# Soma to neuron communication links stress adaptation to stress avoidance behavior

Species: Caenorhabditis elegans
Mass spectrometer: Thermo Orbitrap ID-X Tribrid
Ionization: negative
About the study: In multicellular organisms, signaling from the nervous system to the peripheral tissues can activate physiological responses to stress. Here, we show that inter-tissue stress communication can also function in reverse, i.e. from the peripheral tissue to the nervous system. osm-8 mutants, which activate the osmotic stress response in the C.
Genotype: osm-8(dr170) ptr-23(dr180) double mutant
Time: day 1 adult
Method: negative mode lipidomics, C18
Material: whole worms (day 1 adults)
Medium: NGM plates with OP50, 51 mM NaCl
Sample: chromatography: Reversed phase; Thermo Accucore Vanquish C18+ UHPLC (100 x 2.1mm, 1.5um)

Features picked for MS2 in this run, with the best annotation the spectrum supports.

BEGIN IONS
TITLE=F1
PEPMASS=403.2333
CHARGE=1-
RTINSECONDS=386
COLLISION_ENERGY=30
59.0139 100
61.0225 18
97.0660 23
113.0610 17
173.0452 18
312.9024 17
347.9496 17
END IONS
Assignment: The ion is C20H35O8-. (p = 0.97)

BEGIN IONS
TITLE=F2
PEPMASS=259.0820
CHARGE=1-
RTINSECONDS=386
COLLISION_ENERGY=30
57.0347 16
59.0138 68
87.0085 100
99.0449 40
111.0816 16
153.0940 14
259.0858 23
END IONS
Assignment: The ion is C11H15O7-. (p = 0.99)

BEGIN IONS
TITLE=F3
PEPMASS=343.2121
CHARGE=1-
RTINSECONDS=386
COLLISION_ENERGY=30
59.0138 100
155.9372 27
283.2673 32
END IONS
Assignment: The ion is C18H31O6-. (p = 0.97)

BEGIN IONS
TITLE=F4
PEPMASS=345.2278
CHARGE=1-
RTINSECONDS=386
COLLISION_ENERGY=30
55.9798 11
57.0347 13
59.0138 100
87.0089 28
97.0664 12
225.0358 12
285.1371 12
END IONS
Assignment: The ion is C18H33O6-. (p = 0.99)

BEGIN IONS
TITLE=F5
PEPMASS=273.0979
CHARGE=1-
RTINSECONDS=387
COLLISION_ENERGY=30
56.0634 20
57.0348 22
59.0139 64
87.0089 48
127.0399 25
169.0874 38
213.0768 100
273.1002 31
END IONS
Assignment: The ion is C12H17O7-. (p = 0.99)

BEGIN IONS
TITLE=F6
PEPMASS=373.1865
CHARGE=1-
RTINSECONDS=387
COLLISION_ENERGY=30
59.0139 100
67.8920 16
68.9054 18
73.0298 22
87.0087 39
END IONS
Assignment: The ion is C18H29O8-. (p = 0.90)

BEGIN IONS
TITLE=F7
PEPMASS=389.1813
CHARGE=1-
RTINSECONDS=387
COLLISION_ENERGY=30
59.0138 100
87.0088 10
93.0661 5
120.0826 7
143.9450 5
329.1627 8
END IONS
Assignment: Assigned ions: 87.0088 C3H3O3-, 59.0138 C2H3O2-. The ion is C18H29O9-. (p = 0.98)

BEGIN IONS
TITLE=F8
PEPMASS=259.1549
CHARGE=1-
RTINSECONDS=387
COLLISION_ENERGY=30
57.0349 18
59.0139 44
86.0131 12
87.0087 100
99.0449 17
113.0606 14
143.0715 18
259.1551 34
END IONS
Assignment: Assigned ions: 143.0715 C7H11O3-, 87.0087 C3H3O3-, 59.0139 C2H3O2-, 57.0349 C3H5O-. The ion is C13H23O5-. (p = 1.00)
